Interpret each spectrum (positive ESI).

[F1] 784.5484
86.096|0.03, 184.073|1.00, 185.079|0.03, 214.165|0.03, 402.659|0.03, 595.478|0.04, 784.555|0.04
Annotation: Ion formula probably C43H79NO9P+. Observed at 6.3 min. Collision energy 30.
Annotated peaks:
  784.555 precursor
  184.073 C5H15NO4P+

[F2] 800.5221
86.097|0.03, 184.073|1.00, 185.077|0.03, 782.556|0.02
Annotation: Ion C46H75NO8P+, likely [M+H]+ of C46H74NO8P; structure open. Class: Glycerophospholipids. Observed at 6.3 min. Collision energy 30.
Annotated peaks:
  184.073 C5H15NO4P+

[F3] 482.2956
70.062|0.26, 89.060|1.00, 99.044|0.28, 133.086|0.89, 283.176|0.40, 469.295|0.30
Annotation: Ion formula C22H44NO10+; adduct and structure open. Observed at 6.3 min. Collision energy 30.
Annotated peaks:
  133.086 C6H13O3+
  99.044 C5H7O2+
  89.060 C4H9O2+

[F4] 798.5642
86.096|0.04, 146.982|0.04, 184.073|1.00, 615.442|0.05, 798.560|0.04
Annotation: [M+H]+ of PC 36:4;O, C44H80NO9P. Observed at 6.4 min. Collision energy 30.
Annotated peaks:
  798.560 precursor
  184.073 C5H15NO4P+
  86.096 C5H12N+

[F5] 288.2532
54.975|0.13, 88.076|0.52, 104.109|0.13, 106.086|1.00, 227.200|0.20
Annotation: [M+H]+ of C16H33NO3: Lauryl diethanolamide, CCCCCCCCCCCC(=O)N(CCO)CCO, or an isomer much like it. Class: Fatty Acyls. Observed at 6.4 min. Collision energy 30.
Annotated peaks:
  227.200 C14H27O2+ (loss of C2H7NO)
  106.086 C4H12NO2+
  88.076 C4H10NO+
Possible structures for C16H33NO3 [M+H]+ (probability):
  16% Lauryl diethanolamide, CCCCCCCCCCCC(=O)N(CCO)CCO
  84% none of these

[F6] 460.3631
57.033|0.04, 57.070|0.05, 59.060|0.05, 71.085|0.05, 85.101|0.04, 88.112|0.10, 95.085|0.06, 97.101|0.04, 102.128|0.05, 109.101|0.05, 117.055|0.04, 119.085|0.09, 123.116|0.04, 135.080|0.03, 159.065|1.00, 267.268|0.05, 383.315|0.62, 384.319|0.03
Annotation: Ion formula C25H50NO6+; adduct and structure open. Class: Glycerolipids. Observed at 6.4 min. Collision energy 30.
Annotated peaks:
  383.315 C23H43O4+ (loss of C2H7NO2)
  267.268 C18H35O+
  159.065 C7H11O4+
  119.085 C9H11+
  109.101 C8H13+
  97.101 C7H13+
  95.085 C7H11+
  85.101 C6H13+
  71.085 C5H11+
  57.070 C4H9+

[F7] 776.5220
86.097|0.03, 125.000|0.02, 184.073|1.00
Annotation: Level 3: PC 36:7 | C44H74NO8P | [M+H]+. Observed at 6.4 min. Collision energy 30.
Annotated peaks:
  184.073 C5H15NO4P+

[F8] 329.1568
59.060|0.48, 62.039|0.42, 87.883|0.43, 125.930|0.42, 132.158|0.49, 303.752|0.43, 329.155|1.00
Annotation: No annotation. Observed at 6.4 min. Collision energy 30.

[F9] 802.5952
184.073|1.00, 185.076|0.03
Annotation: [M+H]+ of PC 36:2;O, C44H84NO9P. Observed at 6.4 min. Collision energy 30.
Annotated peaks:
  184.073 C5H15NO4P+

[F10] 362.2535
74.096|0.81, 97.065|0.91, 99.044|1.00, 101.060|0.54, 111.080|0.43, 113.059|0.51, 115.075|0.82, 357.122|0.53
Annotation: Ion formula C18H36NO6+; adduct and structure open. Observed at 6.4 min. Collision energy 30.
Annotated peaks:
  115.075 C6H11O2+
  113.059 C6H9O2+
  111.080 C7H11O+
  101.060 C5H9O2+
  99.044 C5H7O2+
  97.065 C6H9O+
  74.096 C4H12N+

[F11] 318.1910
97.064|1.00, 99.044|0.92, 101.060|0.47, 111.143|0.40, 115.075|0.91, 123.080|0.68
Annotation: Ion C15H28NO6+, likely [M+NH4]+ of C15H24O6; structure open. Observed at 6.4 min. Collision energy 30.
Annotated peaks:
  123.080 C8H11O+
  115.075 C6H11O2+
  101.060 C5H9O2+
  99.044 C5H7O2+
  97.064 C6H9O+

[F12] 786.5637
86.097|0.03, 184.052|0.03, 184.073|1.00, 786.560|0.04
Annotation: Ion formula probably C43H81NO9P+. Observed at 6.5 min. Collision energy 30.
Annotated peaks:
  786.560 precursor
  184.073 C5H15NO4P+

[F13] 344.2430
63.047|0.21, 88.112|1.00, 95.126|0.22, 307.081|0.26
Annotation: Ion formula C18H34NO5+; adduct and structure open. Observed at 6.5 min. Collision energy 30.
Annotated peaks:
  88.112 C5H14N+

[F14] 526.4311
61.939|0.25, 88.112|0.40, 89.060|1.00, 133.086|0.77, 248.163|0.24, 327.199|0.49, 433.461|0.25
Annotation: Ion formula C27H60NO8+; adduct and structure open. Class: Organooxygen compounds. Observed at 6.5 min. Collision energy 30.
Annotated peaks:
  248.163 C15H22NO2+

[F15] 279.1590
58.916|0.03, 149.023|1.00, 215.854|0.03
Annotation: Ion formula C16H23O4+; adduct and structure open. Class: Benzene and substituted derivatives. Observed at 6.5 min. Collision energy 30.
Annotated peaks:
  149.023 C8H5O3+
Possible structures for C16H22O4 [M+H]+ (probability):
  26% Dibutyl phthalate, CCCCOC(=O)c1ccccc1C(=O)OCCCC
  4% Octyl hydrogen phthalate, CCCCCCCCOC(=O)c1ccccc1C(=O)O
  4% Diisobutyl phthalate, CC(C)COC(=O)c1ccccc1C(=O)OCC(C)C
  66% none of these

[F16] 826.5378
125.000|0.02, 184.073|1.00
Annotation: [M+H]+ of PC 40:10, C48H76NO8P. Observed at 6.5 min. Collision energy 30.
Annotated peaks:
  184.073 C5H15NO4P+

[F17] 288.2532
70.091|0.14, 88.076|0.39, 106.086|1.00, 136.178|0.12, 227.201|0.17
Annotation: [M+H]+ of C16H33NO3: Lauryl diethanolamide, CCCCCCCCCCCC(=O)N(CCO)CCO, or an isomer much like it. Class: Fatty Acyls. Observed at 6.5 min. Collision energy 30.
Annotated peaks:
  106.086 C4H12NO2+
  88.076 C4H10NO+
Possible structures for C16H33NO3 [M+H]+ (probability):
  16% Lauryl diethanolamide, CCCCCCCCCCCC(=O)N(CCO)CCO
  84% none of these

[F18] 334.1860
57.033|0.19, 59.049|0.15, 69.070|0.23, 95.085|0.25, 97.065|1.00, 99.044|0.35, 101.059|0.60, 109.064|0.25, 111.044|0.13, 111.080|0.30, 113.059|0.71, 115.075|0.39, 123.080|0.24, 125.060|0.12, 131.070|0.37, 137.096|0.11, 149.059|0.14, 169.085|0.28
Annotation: Ion formula C15H28NO7+; adduct and structure open. Observed at 6.5 min. Collision energy 30.
Annotated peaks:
  169.085 C9H13O3+
  149.059 C9H9O2+
  137.096 C9H13O+
  131.070 C6H11O3+
  125.060 C7H9O2+
  123.080 C8H11O+
  115.075 C6H11O2+
  113.059 C6H9O2+
  111.080 C7H11O+
  111.044 C6H7O2+
  109.064 C7H9O+
  101.059 C5H9O2+
  99.044 C5H7O2+
  97.065 C6H9O+
  95.085 C7H11+
  69.070 C5H9+
  59.049 C3H7O+
  57.033 C3H5O+

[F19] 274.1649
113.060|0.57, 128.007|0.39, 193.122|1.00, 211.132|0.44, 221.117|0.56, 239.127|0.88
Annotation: Ion C13H24NO5+, likely [M+NH4]+ of C13H20O5; structure open. Observed at 6.5 min. Collision energy 30.
Annotated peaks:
  239.127 C13H19O4+ (loss of H2O + NH3)
  221.117 C13H17O3+ (loss of 2 H2O + NH3)
  211.132 C12H19O3+ (loss of CH5NO2)
  193.122 C12H17O2+ (loss of CH7NO3)
  113.060 C6H9O2+

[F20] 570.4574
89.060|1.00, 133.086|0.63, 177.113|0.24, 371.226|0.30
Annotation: Ion C29H64NO9+, likely [M+NH4]+ of C29H60O9; structure open. Class: Organooxygen compounds. Observed at 6.5 min. Collision energy 30.
Annotated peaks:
  371.226 C16H35O9+
  133.086 C6H13O3+
  89.060 C4H9O2+
Possible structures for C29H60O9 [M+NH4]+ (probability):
  26% CCCCCCCCCCCC(C)OCCOCCOCCOCCOCCOCCOCCOCCO
  14% CCCCCCCCCCCCCOCCOCCOCCOCCOCCOCCOCCOCCO
  4% CCCCCCCCCCC(CC)OCCOCCOCCOCCOCCOCCOCCOCCO (in silico)
  3% CCCCCCC(CCCCCC)OCCOCCOCCOCCOCCOCCOCCOCCO (in silico)
  53% none of these

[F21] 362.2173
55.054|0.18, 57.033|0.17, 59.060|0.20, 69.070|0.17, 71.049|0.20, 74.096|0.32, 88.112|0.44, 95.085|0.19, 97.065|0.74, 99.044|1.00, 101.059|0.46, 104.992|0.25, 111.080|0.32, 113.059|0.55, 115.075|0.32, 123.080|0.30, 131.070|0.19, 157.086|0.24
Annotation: Ion formula C17H32NO7+; adduct and structure open. Observed at 6.6 min. Collision energy 30.
Annotated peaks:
  157.086 C8H13O3+
  131.070 C6H11O3+
  123.080 C8H11O+
  115.075 C6H11O2+
  113.059 C6H9O2+
  111.080 C7H11O+
  101.059 C5H9O2+
  99.044 C5H7O2+
  97.065 C6H9O+
  95.085 C7H11+
  71.049 C4H7O+
  69.070 C5H9+
  57.033 C3H5O+
  55.054 C4H7+

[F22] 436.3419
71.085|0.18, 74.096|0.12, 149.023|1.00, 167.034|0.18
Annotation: Ion C26H46NO4+, likely [M+NH4]+ of C26H42O4; structure open. Class: Benzene and substituted derivatives. Observed at 6.6 min. Collision energy 30.
Annotated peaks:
  167.034 C8H7O4+
  149.023 C8H5O3+
  71.085 C5H11+

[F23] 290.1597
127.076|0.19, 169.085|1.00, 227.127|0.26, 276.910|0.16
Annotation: Ion formula C13H24NO6+; adduct and structure open. Observed at 6.6 min. Collision energy 30.
Annotated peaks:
  227.127 C12H19O4+ (loss of CH5NO2)
  169.085 C9H13O3+
  127.076 C7H11O2+
Possible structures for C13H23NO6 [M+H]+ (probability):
  26% diethyl 2-[(2S)-4-methyl-1-nitropentan-2-yl]propanedioate, CCOC(=O)C(C(=O)OCC)C(CC(C)C)C[N+](=O)[O-]
  74% none of these

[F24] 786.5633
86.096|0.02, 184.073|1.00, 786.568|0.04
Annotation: Ion formula probably C43H81NO9P+. Observed at 6.6 min. Collision energy 30.
Annotated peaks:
  786.568 precursor
  184.073 C5H15NO4P+

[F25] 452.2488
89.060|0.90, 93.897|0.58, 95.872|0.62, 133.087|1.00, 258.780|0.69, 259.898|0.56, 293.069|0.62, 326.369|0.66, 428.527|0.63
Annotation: Unassigned. Observed at 6.6 min. Collision energy 30.

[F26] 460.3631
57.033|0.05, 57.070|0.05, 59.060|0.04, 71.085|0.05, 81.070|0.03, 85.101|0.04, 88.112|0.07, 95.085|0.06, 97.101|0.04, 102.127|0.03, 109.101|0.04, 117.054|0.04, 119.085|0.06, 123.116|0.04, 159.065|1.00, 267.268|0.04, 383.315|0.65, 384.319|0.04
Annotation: Ion formula C25H50NO6+; adduct and structure open. Class: Glycerolipids. Observed at 6.6 min. Collision energy 30.
Annotated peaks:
  383.315 C23H43O4+ (loss of C2H7NO2)
  267.268 C18H35O+
  159.065 C7H11O4+
  119.085 C9H11+
  117.054 C5H9O3+
  109.101 C8H13+
  97.101 C7H13+
  95.085 C7H11+
  85.101 C6H13+
  71.085 C5H11+
  57.070 C4H9+
  57.033 C3H5O+

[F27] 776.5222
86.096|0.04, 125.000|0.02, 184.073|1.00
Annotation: Ion C44H75NO8P+, likely [M+H]+ of C44H74NO8P; structure open. Class: Glycerophospholipids. Observed at 6.6 min. Collision energy 30.
Annotated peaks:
  184.073 C5H15NO4P+

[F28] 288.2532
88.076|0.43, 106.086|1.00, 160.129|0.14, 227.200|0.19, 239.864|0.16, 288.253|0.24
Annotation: [M+H]+ of C16H33NO3: Lauryl diethanolamide, CCCCCCCCCCCC(=O)N(CCO)CCO, or an isomer much like it. Class: Fatty Acyls. Observed at 6.6 min. Collision energy 30.
Annotated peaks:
  288.253 precursor
  227.200 C14H27O2+ (loss of C2H7NO)
  106.086 C4H12NO2+
  88.076 C4H10NO+
Possible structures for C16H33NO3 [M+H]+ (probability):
  16% Lauryl diethanolamide, CCCCCCCCCCCC(=O)N(CCO)CCO
  84% none of these

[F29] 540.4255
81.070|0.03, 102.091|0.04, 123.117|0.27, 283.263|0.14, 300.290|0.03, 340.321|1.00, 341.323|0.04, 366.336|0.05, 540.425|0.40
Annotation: Ion formula C31H58NO6+; adduct and structure open. Class: Fatty Acyls. Observed at 6.6 min. Collision energy 30.
Annotated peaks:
  540.425 precursor
  366.336 C23H44NO2+
  340.321 C21H42NO2+
  283.263 C18H35O2+
  123.117 C9H15+

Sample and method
Organism: Caenorhabditis elegans
Acquired on: Thermo Orbitrap ID-X Tribrid
Sample metadata: genotype: osm-8(dr170) mutant; time: day 1 adult; medium: NGM plates with OP50, 51 mM NaCl; method: positive mode lipidomics, C18; material: whole worms (day 1 adults); chromatography: Reversed phase; Thermo Accucore Vanquish C18+ UHPLC (100 x 2.1mm, 1.5um)
Data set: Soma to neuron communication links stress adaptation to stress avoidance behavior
